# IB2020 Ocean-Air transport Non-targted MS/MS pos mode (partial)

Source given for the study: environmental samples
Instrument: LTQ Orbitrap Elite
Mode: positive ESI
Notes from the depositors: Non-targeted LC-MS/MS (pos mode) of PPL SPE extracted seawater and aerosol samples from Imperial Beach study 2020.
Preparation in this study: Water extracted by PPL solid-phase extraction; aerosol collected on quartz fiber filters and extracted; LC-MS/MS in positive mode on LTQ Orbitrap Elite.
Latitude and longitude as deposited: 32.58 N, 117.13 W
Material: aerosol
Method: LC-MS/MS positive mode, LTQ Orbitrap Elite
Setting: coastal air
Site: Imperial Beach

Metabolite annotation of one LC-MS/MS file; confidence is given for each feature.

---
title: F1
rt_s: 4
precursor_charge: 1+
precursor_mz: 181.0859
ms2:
  99.0435: 91  # C5H7O2+ (C5H6O lost)
  111.0435: 54  # C6H7O2+ (C4H6O lost)
  111.0798: 78  # C7H11O+ (C3H2O2 lost)
  112.9793: 56
  121.0648: 80  # C8H9O+ (C2H4O2 lost)
  121.1007: 105
  125.0591: 70  # C7H9O2+ (C3H4O lost)
  135.0798: 245  # C9H11O+ (CH2O2 lost)
  139.0751: 113  # C8H11O2+ (C2H2O lost)
  153.0540: 165  # C8H9O3+ (C2H4 lost)
  153.0906: 123  # C9H13O2+ (CO lost)
  163.0752: 173  # C10H11O2+ (H2O lost)
  163.1116: 89
  181.0855: 999  # precursor
Result: Ion C10H13O3+, likely [M+H]+ of C10H12O3; structure open.
Possible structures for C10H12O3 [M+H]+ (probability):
COc1ccc(CCC(=O)O)cc1: 0.11
other: 0.89

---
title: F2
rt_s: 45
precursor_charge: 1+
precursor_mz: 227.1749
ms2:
  100.1116: 693  # C6H14N+
  209.1644: 463  # C12H21N2O+ (H2O lost)
  227.1749: 999  # precursor
Result: The ion is C12H23N2O2+.

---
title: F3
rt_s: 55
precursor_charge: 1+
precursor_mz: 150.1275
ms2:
  91.0538: 314  # C7H7+ (C3H9N lost)
  105.0695: 33  # C8H9+ (C2H7N lost)
  105.9628: 17
  119.0852: 463  # C9H11+ (CH5N lost)
  122.0595: 15
  132.0441: 23
  150.1274: 999  # precursor
Result: The ion is C10H16N+.

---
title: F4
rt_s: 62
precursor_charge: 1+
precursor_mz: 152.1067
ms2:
  81.0334: 9  # C5H5O+ (C4H9N lost)
  93.0695: 6  # C7H9+ (C2H5NO lost)
  108.0804: 15  # C7H10N+ (C2H4O lost)
  117.0696: 5  # C9H9+ (H2O + NH3 lost)
  124.0754: 19  # C7H10NO+ (C2H4 lost)
  124.1115: 6  # C8H14N+ (CO lost)
  128.9862: 24
  134.0595: 7
  134.0960: 41  # C9H12N+ (H2O lost)
  135.0799: 6  # C9H11O+ (NH3 lost)
  152.1066: 999  # precursor
Result: The ion is C9H14NO+.
Possible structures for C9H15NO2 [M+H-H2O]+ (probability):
2-(2,3,5,6,7,8-hexahydro-1H-pyrrolizin-1-yl)acetic acid, O=C(O)CC1CCN2CCCC12: 0.16
other: 0.84

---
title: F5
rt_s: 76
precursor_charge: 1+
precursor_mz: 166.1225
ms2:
  120.0805: 223  # C8H10N+ (C2H6O lost)
  135.0800: 29  # C9H11O+ (CH5N lost)
  138.0910: 20
  142.9667: 100
  148.1118: 592  # C10H14N+ (H2O lost)
  166.1223: 999  # precursor
Result: The ion is C10H16NO+.

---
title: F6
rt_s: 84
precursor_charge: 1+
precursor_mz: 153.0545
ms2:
  79.0541: 25  # C6H7+ (C2H2O3 lost)
  93.0695: 26
  95.0485: 35  # C6H7O+ (C2H2O2 lost)
  97.0643: 44  # C6H9O+ (C2O2 lost)
  107.0487: 168  # C7H7O+ (CH2O2 lost)
  107.0849: 46
  109.0643: 29  # C7H9O+ (CO2 lost)
  111.0435: 123  # C6H7O2+ (C2H2O lost)
  111.0800: 46
  125.0594: 212  # C7H9O2+ (CO lost)
  125.0959: 24
  135.0436: 89  # C8H7O2+ (H2O lost)
  135.0801: 65
  153.0542: 999  # precursor
Result: The ion is C8H9O3+.

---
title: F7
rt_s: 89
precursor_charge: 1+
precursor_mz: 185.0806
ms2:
  95.0490: 109  # C6H7O+ (C3H6O3 lost)
  111.0438: 155  # C6H7O2+ (C3H6O2 lost)
  121.0647: 128  # C8H9O+ (CH2O2 + H2O lost)
  125.0232: 148  # C6H5O3+ (C3H8O lost)
  125.0598: 228  # C7H9O2+ (C2H4O2 lost)
  139.0388: 255  # C7H7O3+ (C2H6O lost)
  139.0751: 622  # C8H11O2+ (CH2O2 lost)
  149.0596: 137  # C9H9O2+ (2 H2O lost)
  153.0179: 108
  157.0651: 101
  157.1013: 102
  167.0339: 112
  167.0701: 485  # C9H11O3+ (H2O lost)
  185.0813: 999  # precursor
Result: Ion C9H13O4+, likely [M+H]+ of C9H12O4; structure open.

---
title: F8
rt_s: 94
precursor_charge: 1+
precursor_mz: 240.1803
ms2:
  89.0593: 245  # C4H9O2+
  107.0703: 53  # C4H11O3+
  126.0910: 33
  133.0857: 285
  151.0960: 76  # C6H15O4+ (C4H11NO lost)
  177.1118: 64  # C8H17O4+ (C2H9NO lost)
  195.1224: 999  # C8H19O5+ (C2H7N lost)
  216.9159: 39
  222.0397: 35
  222.0741: 73
  222.1119: 94
  222.1471: 67
Result: Ion C10H26NO5+, likely [M+NH4]+ of C10H22O5; structure open. Class: Organooxygen compounds.
Possible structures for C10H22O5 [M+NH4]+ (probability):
3,6,9,12-Tetraoxatetradecan-1-ol, CCOCCOCCOCCOCCO: 0.43
other: 0.57

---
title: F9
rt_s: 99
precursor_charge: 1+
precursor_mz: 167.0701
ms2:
  93.0696: 35  # C7H9+ (C2H2O3 lost)
  97.0646: 23  # C6H9O+ (C3H2O2 lost)
  99.0436: 66
  107.0487: 32  # C7H7O+ (C2H4O2 lost)
  107.0852: 30
  121.0644: 231  # C8H9O+ (CH2O2 lost)
  121.1011: 22
  123.0801: 23
  125.0593: 64  # C7H9O2+ (C2H2O lost)
  139.0751: 83  # C8H11O2+ (CO lost)
  149.0595: 191  # C9H9O2+ (H2O lost)
  149.0959: 35
  149.1155: 16
  167.0708: 999  # precursor
Result: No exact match. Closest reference: 3,4-dihydroxyphenylglycol, OCC(O)c1ccc(O)c(O)c1 ([M+H-H2O]+ 153.0546), shifted by +14.0157 (+CH2). Ion formula C9H11O3+. Likely change: one more CH2 (methylated form or homolog). The link is tentative.

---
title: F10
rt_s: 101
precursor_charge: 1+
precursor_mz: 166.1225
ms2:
  105.0333: 8
  107.0487: 33  # C7H7O+ (C3H9N lost)
  108.0806: 8  # C7H10N+ (C3H6O lost)
  123.0436: 23
  124.0754: 11  # C7H10NO+ (C3H6 lost)
  134.0960: 115  # C9H12N+ (CH4O lost)
  135.0800: 51  # C9H11O+ (CH5N lost)
  138.0547: 8
  138.0909: 19  # C8H12NO+ (C2H4 lost)
  142.9664: 29
  148.0757: 8
  148.1116: 71  # C10H14N+ (H2O lost)
  149.0229: 49
  166.1221: 999  # precursor
Result: The ion is C10H16NO+.

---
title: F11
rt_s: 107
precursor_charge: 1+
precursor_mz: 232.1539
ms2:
  60.0804: 31  # C3H10N+
  85.0280: 530  # C4H5O2+
  144.1019: 29  # C7H14NO2+ (C4H8O2 lost)
  173.0804: 351  # C8H13O4+ (C3H9N lost)
  214.0862: 17
  232.1543: 999  # precursor
Result: The ion is C11H22NO4+. Class: Fatty Acyls.

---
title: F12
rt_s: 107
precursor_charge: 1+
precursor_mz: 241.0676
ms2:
  151.0375: 18  # C8H7O3+ (CH7NaO3 lost)
  153.0536: 17  # C8H9O3+ (CH5NaO3 lost)
  165.0518: 12  # C7H10NaO3+ (C2H4O3 lost)
  167.0683: 17  # C7H12NaO3+ (C2H2O3 lost)
  177.0536: 23
  179.0674: 32  # C8H12NaO3+ (CH2O3 lost)
  181.0486: 32  # C9H9O4+ (H5NaO2 lost)
  195.0640: 74
  217.0374: 14
  223.0571: 146  # C9H12NaO5+ (H2O lost)
  223.0936: 19
  223.1431: 21
  224.1268: 16
  241.0678: 999  # precursor
Result: Ion C9H14NaO6+, likely [M+Na]+ of C9H14O6; structure open.

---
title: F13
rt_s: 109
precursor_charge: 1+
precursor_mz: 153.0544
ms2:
  83.0488: 43  # C5H7O+ (C3H2O2 lost)
  93.0696: 28
  95.0487: 31  # C6H7O+ (C2H2O2 lost)
  97.0644: 52  # C6H9O+ (C2O2 lost)
  107.0488: 359  # C7H7O+ (CH2O2 lost)
  107.0851: 48
  109.0646: 28  # C7H9O+ (CO2 lost)
  111.0437: 101  # C6H7O2+ (C2H2O lost)
  111.0800: 42
  125.0594: 247  # C7H9O2+ (CO lost)
  135.0439: 77  # C8H7O2+ (H2O lost)
  135.0800: 62
  143.0701: 76
  153.0538: 999  # precursor
Result: The ion is C8H9O3+.

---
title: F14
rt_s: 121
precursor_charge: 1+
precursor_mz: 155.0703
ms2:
  81.0696: 76  # C6H9+ (C2H2O3 lost)
  85.0644: 100  # C5H9O+ (C3H2O2 lost)
  95.0487: 86  # C6H7O+ (C2H4O2 lost)
  99.0439: 19  # C5H7O2+ (C3H4O lost)
  109.0645: 293  # C7H9O+ (CH2O2 lost)
  111.0438: 17  # C6H7O2+ (C2H4O lost)
  113.0593: 39  # C6H9O2+ (C2H2O lost)
  113.9634: 85
  121.0978: 21
  127.0751: 301  # C7H11O2+ (CO lost)
  131.9740: 137
  137.0595: 113  # C8H9O2+ (H2O lost)
  137.0958: 25
  155.0699: 999  # precursor
Result: The ion is C8H11O3+.

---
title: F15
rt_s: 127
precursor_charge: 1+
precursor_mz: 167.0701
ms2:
  93.0693: 55  # C7H9+ (C2H2O3 lost)
  97.0643: 27  # C6H9O+ (C3H2O2 lost)
  107.0484: 50  # C7H7O+ (C2H4O2 lost)
  107.0849: 21
  111.0800: 23  # C7H11O+ (C2O2 lost)
  121.0642: 206  # C8H9O+ (CH2O2 lost)
  123.0434: 16  # C7H7O2+ (C2H4O lost)
  123.0799: 20
  125.0592: 82  # C7H9O2+ (C2H2O lost)
  135.0430: 21  # C8H7O2+ (CH4O lost)
  139.0748: 134  # C8H11O2+ (CO lost)
  149.0592: 125  # C9H9O2+ (H2O lost)
  149.0956: 23
  167.0704: 999  # precursor
Result: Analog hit: 3,4-dihydroxyphenylglycol | OCC(O)c1ccc(O)c(O)c1 | [M+H-H2O]+ | delta +14.0157 | +CH2. That gives C9H11O3+. Suggests one more CH2 (methylated form or homolog). The scaffold is a hypothesis.

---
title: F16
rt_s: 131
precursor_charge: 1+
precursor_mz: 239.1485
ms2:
  89.0592: 999  # C4H9O2+
  107.0698: 80  # C4H11O3+
  133.0855: 666  # C6H13O3+
  151.0961: 76  # C6H15O4+ (C4H8O2 lost)
  177.1115: 65  # C8H17O4+ (C2H6O2 lost)
  195.1222: 47  # C8H19O5+ (C2H4O lost)
  221.0780: 45
  239.1489: 106  # precursor
Result: The ion is C10H23O6+. Class: Organooxygen compounds. Possibly formed in the source.

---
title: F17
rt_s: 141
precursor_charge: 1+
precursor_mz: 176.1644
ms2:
  58.0629: 7
  58.0657: 21  # C3H8N+
  84.0804: 14  # C5H10N+ (C4H12O2 lost)
  102.0909: 116  # C5H12NO+ (C4H10O lost)
  148.0387: 7
  148.0747: 10
  158.0600: 9
  158.1532: 36  # C9H20NO+ (H2O lost)
  176.1639: 999  # precursor
Result: The ion is C9H22NO2+.

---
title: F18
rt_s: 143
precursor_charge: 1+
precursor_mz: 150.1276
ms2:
  91.0539: 568  # C7H7+ (C3H9N lost)
  119.0852: 789  # C9H11+ (CH5N lost)
  150.1275: 999  # precursor
Result: The ion is C10H16N+. Class: Benzene and substituted derivatives.

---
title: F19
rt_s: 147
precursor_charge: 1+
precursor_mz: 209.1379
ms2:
  59.0487: 275  # C3H7O+
  89.0592: 473  # C4H9O2+
  103.0748: 999  # C5H11O2+
  121.0642: 60  # C8H9O+ (CH12O4 lost)
  133.0854: 334  # C6H13O3+ (C3H8O2 lost)
  135.0799: 110
  147.1011: 98  # C7H15O3+ (C2H6O2 lost)
  149.0591: 122
  163.0748: 162
  165.1111: 43  # C7H17O4+ (C2H4O lost)
  167.0697: 99
  181.0850: 101
  191.0692: 78
  209.1401: 211  # precursor
Result: The ion is C9H21O5+. Class: Organooxygen compounds.

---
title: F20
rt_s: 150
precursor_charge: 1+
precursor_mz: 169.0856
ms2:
  81.0694: 20
  95.0851: 21
  99.0435: 19
  109.0643: 59
  111.0438: 14
  123.0800: 91  # C8H11O+ (CH2O2 lost)
  127.0749: 387  # C7H11O2+ (C2H2O lost)
  141.0541: 12
  141.0906: 120  # C8H13O2+ (CO lost)
  151.0749: 229  # C9H11O2+ (H2O lost)
  169.0853: 999  # precursor
Result: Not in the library, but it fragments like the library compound (O=C1CCc2ccc(O)cc2O1) offset by +4.0313 = +H4. Formula C9H12O3, [M+H]+. The scaffold is a hypothesis.
